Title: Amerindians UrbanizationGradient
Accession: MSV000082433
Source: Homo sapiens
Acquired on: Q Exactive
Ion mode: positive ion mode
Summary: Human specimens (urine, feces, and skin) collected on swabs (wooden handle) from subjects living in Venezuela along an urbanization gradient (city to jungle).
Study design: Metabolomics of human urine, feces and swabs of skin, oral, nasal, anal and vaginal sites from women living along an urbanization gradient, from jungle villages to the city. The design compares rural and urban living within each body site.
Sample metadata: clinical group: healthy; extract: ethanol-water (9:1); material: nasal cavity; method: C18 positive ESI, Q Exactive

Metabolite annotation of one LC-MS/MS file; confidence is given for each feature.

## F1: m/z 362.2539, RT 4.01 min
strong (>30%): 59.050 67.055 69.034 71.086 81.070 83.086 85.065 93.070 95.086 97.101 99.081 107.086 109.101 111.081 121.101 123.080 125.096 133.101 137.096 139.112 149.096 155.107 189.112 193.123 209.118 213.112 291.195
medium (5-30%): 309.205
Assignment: Likely formula C18H32O6 ([M+NH4]+, ion C18H36NO6+). (p = 0.98)

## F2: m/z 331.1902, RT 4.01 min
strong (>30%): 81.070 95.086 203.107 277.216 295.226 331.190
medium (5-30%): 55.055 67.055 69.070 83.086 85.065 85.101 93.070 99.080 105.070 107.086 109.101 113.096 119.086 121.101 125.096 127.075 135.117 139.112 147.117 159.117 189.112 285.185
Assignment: Composition C20H27O4+; not identified further. (p = 0.98)

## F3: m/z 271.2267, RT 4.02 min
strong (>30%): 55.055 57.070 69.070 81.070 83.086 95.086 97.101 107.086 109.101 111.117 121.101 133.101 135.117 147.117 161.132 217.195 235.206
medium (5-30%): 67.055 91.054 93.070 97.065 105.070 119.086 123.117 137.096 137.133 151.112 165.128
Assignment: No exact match. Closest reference: 16-hydroxypalmitic acid, O=C(O)CCCCCCCCCCCCCCCO ([M+H]+ 273.2424), shifted by -2.0157 (-H2). Ion C16H31O3+, neutral C16H30O3. Likely change: two fewer hydrogens (one more ring or double bond). The link is tentative.

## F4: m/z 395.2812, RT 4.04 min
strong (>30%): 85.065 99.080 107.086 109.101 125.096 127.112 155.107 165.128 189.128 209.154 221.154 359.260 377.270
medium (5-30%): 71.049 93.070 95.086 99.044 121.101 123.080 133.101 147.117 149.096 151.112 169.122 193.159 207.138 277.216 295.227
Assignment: Composition C23H39O5+; not identified further. (p = 0.98)

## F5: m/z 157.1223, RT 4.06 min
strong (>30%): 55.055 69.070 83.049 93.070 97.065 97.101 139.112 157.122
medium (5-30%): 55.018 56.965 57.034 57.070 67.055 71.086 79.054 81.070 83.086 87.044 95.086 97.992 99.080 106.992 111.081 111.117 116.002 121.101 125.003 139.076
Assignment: Composition C9H17O2+; not identified further. (p = 1.00)

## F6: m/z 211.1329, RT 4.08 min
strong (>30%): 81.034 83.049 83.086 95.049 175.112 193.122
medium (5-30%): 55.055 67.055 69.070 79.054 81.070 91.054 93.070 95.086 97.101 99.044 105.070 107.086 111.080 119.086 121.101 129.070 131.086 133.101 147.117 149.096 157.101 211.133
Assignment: Composition C12H19O3+; not identified further. (p = 1.00)

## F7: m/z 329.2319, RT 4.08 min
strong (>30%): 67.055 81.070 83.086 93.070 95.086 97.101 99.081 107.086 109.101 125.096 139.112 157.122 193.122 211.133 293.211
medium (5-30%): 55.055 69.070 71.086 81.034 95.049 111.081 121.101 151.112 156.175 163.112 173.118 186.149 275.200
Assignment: Likely formula C18H32O5 ([M+H]+, ion C18H33O5+). (p = 0.83)

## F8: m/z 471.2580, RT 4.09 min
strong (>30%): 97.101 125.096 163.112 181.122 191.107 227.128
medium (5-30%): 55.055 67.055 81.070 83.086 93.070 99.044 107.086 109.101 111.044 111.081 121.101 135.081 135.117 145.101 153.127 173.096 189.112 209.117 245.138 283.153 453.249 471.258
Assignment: Best ion formula, uncertain: C24H39O9+. (p = 0.88)

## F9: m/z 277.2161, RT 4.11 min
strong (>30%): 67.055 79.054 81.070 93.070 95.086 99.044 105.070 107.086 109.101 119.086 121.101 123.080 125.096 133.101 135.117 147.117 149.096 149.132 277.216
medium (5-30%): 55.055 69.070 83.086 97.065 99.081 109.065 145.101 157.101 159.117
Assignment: Composition C18H29O2+; not identified further. (p = 1.00)

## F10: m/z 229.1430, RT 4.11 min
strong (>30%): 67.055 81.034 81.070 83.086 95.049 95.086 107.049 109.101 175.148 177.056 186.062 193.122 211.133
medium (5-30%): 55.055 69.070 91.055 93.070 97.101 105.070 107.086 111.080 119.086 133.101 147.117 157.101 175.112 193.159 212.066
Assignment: Composition C12H21O4+; not identified further. (p = 1.00)

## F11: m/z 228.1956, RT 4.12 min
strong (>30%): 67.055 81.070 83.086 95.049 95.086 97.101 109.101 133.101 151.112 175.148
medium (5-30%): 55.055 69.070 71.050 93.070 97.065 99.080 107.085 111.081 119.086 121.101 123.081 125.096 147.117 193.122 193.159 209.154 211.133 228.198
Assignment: Composition C13H26NO2+; not identified further. (p = 1.00)

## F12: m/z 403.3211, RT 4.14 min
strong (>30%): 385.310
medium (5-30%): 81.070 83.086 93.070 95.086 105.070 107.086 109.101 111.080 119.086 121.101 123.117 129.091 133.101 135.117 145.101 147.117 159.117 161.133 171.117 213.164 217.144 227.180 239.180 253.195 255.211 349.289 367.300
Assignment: Composition C26H43O3+; not identified further. (p = 1.00)

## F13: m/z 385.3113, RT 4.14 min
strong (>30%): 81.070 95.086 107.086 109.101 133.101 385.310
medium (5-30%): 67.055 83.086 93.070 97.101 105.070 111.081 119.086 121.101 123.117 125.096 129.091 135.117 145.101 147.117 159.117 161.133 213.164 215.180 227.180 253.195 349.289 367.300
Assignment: Composition C26H41O2+; not identified further. (p = 1.00) Co-elutes with F12, which gives this ion as a fragment: possibly formed in the source.

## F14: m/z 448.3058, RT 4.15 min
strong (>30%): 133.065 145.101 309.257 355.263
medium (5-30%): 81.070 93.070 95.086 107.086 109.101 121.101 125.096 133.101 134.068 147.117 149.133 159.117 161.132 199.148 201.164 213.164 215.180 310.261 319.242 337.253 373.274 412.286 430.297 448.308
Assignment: Composition C26H42NO5+; not identified further. (p = 1.00)

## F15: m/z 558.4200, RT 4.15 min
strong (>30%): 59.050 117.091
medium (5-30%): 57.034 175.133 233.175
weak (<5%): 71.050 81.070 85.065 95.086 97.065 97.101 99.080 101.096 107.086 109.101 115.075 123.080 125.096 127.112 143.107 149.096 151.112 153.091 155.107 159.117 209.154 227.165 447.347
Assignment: [M+NH4]+ of C27H56O10: PPG (9), CC(O)COC(C)COC(C)COC(C)COC(C)COC(C)COC(C)COC(C)COC(C)CO. (p = 0.91).
Candidates for C27H56O10 [M+NH4]+, with the chance of each: PPG (9), CC(O)COC(C)COC(C)COC(C)COC(C)COC(C)COC(C)COC(C)COC(C)CO: 0.91; other: 0.09

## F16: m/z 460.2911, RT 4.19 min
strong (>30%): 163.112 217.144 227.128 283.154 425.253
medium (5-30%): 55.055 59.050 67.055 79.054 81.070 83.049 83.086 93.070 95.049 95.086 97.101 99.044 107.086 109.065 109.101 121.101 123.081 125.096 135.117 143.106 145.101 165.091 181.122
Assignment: Likely formula C23H38O8 ([M+NH4]+, ion C23H42NO8+). (p = 0.99)

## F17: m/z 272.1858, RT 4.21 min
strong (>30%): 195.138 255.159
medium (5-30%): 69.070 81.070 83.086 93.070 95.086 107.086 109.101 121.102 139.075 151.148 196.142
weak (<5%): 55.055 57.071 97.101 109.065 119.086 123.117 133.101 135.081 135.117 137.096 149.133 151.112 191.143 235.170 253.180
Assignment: Composition C14H26NO4+; not identified further. (p = 1.00)

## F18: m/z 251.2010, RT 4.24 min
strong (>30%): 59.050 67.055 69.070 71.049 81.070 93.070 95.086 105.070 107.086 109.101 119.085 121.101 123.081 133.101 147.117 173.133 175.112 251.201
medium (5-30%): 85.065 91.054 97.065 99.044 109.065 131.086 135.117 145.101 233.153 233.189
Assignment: Composition C16H27O2+; not identified further. (p = 1.00)

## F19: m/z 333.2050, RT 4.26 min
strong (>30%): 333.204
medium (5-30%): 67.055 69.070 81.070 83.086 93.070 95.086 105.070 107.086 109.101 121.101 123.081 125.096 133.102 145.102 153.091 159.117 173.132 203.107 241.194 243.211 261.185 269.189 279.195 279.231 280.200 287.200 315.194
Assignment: Composition C20H29O4+; not identified further. (p = 1.00)

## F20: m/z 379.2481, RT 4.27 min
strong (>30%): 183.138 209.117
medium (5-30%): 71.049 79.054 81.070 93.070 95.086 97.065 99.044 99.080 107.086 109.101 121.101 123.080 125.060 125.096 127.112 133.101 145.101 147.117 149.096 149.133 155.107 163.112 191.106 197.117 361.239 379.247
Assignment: Composition C22H35O5+; not identified further. (p = 1.00)
